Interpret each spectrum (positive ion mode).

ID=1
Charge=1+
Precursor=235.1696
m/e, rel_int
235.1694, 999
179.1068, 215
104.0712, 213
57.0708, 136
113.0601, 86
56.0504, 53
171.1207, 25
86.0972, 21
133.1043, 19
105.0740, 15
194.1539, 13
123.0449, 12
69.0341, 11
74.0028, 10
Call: Composition C15H23O2+; not identified further. Retention 283 s.
Chance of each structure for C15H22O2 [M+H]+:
- Petasol, C=C(C)C1CC2(C)C(=CC1=O)CCC(O)C2C 18%
- 3,5-Ditert-butyl-4-hydroxybenzaldehyde, CC(C)(C)c1cc(C=O)cc(C(C)(C)C)c1O 12%
- 3,5-Di-tert-butylsalicylaldehyde, CC(C)(C)c1cc(C=O)c(O)c(C(C)(C)C)c1 4%
- something else 66%
Assigned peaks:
- 57.0708 = C4H9+
- 69.0341 = C4H5O+
- 113.0601 = C6H9O2+
- 123.0449 = C7H7O2+
- 179.1068 = C11H15O2+ loss of C4H8
- 235.1694 = precursor

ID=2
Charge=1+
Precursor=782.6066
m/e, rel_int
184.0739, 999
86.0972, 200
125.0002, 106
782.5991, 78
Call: Tentative composition C45H85NO7P+. Retention 573 s.
Assigned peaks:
- 86.0972 = C5H12N+
- 125.0002 = C2H6O4P+
- 184.0739 = C5H15NO4P+

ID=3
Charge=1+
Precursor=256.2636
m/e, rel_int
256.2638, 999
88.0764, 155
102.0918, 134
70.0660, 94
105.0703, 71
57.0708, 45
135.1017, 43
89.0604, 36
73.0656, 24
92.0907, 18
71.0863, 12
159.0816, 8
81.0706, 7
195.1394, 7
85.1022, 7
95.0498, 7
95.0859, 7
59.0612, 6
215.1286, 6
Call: Composition C16H34NO+; not identified further. Retention 60 s.
Assigned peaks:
- 57.0708 = C4H9+
- 70.0660 = C4H8N+
- 71.0863 = C5H11+
- 73.0656 = C4H9O+
- 81.0706 = C6H9+
- 85.1022 = C6H13+
- 88.0764 = C4H10NO+
- 95.0859 = C7H11+
- 102.0918 = C5H12NO+
- 256.2638 = precursor

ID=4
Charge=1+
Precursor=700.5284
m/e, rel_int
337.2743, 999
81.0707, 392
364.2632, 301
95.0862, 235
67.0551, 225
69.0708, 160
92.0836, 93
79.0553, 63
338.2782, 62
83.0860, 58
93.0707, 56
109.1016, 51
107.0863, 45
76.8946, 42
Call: Composition C39H75NO7P+; not identified further. Likely class: Glycerophospholipids. Retention 553 s.
Assigned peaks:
- 67.0551 = C5H7+
- 69.0708 = C5H9+
- 79.0553 = C6H7+
- 81.0707 = C6H9+
- 83.0860 = C6H11+
- 93.0707 = C7H9+
- 95.0862 = C7H11+
- 107.0863 = C8H11+
- 109.1016 = C8H13+
- 337.2743 = C21H37O3+
- 364.2632 = C18H39NO4P+

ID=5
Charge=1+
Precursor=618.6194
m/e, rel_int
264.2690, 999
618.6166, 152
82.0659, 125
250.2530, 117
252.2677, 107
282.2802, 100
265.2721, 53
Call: Head-group and chain ions give ceramide: Cer 18:1;O2/23:0, C41H81NO3, [M+H-H2O]+. Double-bond positions are not determined. Retention 709 s.
Assigned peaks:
- 82.0659 = C5H8N+
- 264.2690 = C18H34N+
- 282.2802 = C18H36NO+
- 618.6166 = precursor

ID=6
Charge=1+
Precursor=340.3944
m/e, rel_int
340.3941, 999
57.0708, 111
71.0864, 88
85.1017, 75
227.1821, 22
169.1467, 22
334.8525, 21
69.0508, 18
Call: Composition C23H50N+; not identified further. Likely class: Organonitrogen compounds. Retention 270 s.
Assigned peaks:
- 57.0708 = C4H9+
- 71.0864 = C5H11+
- 85.1017 = C6H13+
- 340.3941 = precursor

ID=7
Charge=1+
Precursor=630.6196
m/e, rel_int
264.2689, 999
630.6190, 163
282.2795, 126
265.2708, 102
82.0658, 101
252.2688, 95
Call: Level 3: Cer 18:1;O2/24:1 | C42H81NO3 | [M+H-H2O]+. Retention 696 s.
Assigned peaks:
- 82.0658 = C5H8N+
- 264.2689 = C18H34N+
- 282.2795 = C18H36NO+
- 630.6190 = precursor

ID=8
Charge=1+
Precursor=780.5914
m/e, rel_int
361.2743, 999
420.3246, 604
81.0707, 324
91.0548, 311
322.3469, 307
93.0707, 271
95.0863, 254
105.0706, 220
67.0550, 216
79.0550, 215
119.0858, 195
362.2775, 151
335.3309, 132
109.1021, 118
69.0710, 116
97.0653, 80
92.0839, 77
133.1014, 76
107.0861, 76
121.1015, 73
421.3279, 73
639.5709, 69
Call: Likely formula C45H82NO7P ([M+H]+, ion C45H83NO7P+). Likely class: Glycerophospholipids. Retention 663 s.
Assigned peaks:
- 67.0550 = C5H7+
- 69.0710 = C5H9+
- 79.0550 = C6H7+
- 81.0707 = C6H9+
- 91.0548 = C7H7+
- 93.0707 = C7H9+
- 95.0863 = C7H11+
- 97.0653 = C6H9O+
- 105.0706 = C8H9+
- 107.0861 = C8H11+
- 109.1021 = C8H13+
- 119.0858 = C9H11+
- 121.1015 = C9H13+
- 133.1014 = C10H13+
- 361.2743 = C23H37O3+
- 420.3246 = C22H47NO4P+

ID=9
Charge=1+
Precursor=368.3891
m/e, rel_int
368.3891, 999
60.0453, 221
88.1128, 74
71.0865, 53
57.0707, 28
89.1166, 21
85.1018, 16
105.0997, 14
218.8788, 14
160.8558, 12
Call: Likely formula C24H49NO ([M+H]+, ion C24H50NO+). Retention 471 s.
Chance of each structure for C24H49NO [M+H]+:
- N-docosylacetamide, CCCCCCCCCCCCCCCCCCCCCCNC(C)=O 50%
- something else 50%
Assigned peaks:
- 57.0707 = C4H9+
- 60.0453 = C2H6NO+
- 71.0865 = C5H11+
- 85.1018 = C6H13+
- 88.1128 = C5H14N+
- 368.3891 = precursor

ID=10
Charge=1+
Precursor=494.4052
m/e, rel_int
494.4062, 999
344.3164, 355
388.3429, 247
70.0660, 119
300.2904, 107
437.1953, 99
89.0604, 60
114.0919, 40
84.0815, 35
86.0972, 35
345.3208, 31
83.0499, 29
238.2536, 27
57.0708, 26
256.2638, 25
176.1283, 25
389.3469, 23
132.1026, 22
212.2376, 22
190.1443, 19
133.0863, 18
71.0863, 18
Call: Likely formula C26H55NO7 ([M+H]+, ion C26H56NO7+). Retention 58 s.
Chance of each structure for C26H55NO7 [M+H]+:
- CCCCCCCCCCCCN(CCOCCOCCO)CCOCCOCCOCCO (in silico) 22%
- something else 78%
Assigned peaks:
- 57.0708 = C4H9+
- 70.0660 = C4H8N+
- 71.0863 = C5H11+
- 83.0499 = C5H7O+
- 84.0815 = C5H10N+
- 86.0972 = C5H12N+
- 114.0919 = C6H12NO+
- 132.1026 = C6H14NO2+
- 176.1283 = C8H18NO3+
- 190.1443 = C9H20NO3+
- 212.2376 = C14H30N+
- 238.2536 = C16H32N+
- 256.2638 = C16H34NO+
- 300.2904 = C18H38NO2+
- 344.3164 = C20H42NO3+
- 388.3429 = C22H46NO4+
- 494.4062 = precursor

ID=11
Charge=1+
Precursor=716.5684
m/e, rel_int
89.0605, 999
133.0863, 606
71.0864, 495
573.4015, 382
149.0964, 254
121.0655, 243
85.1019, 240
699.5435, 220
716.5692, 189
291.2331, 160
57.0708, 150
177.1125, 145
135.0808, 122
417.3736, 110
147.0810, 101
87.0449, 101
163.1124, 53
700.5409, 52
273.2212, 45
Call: Composition C40H78NO9+; not identified further. Likely class: Phenol ethers. Retention 253 s.
Assigned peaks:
- 57.0708 = C4H9+
- 71.0864 = C5H11+
- 85.1019 = C6H13+
- 87.0449 = C4H7O2+
- 121.0655 = C8H9O+
- 135.0808 = C9H11O+
- 147.0810 = C10H11O+
- 149.0964 = C10H13O+
- 163.1124 = C11H15O+
- 291.2331 = C19H31O2+
- 573.4015 = C31H57O9+
- 699.5435 = C40H75O9+ loss of NH3
- 700.5409 = C39H74NO9+ loss of CH4
- 716.5692 = precursor

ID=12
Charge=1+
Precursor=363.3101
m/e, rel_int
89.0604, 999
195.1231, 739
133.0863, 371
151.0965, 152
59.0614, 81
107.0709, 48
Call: Likely formula C20H42O5 ([M+H]+, ion C20H43O5+). Likely class: Organooxygen compounds. Retention 106 s.
Chance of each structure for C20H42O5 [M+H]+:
- 3,6,9,12-Tetraoxatetracosan-1-ol, CCCCCCCCCCCCOCCOCCOCCOCCO 30%
- 2-[2-[2-(2-dodecan-2-yloxyethoxy)ethoxy]ethoxy]ethanol, CCCCCCCCCCC(C)OCCOCCOCCOCCO 8%
- something else 62%
Assigned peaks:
- 107.0709 = C4H11O3+
- 151.0965 = C6H15O4+
- 195.1231 = C8H19O5+

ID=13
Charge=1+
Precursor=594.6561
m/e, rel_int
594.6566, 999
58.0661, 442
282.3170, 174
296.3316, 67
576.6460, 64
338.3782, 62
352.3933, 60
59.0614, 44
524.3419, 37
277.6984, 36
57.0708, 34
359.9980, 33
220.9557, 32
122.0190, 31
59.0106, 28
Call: Composition C40H84NO+; not identified further. Retention 704 s.
Assigned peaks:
- 57.0708 = C4H9+
- 58.0661 = C3H8N+
- 282.3170 = C19H40N+
- 296.3316 = C20H42N+
- 576.6460 = C40H82N+ loss of H2O
- 594.6566 = precursor

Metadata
Organism or sample type: Homo sapiens
Study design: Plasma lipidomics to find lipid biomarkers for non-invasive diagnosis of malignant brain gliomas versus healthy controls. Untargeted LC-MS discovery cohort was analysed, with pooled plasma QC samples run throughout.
Extract: chloroform/methanol (2:1)
Material: plasma
Method: positive mode (ESI+)
Data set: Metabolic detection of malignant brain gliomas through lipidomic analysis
Tags: Malignant brain gliomas, Lipidomics
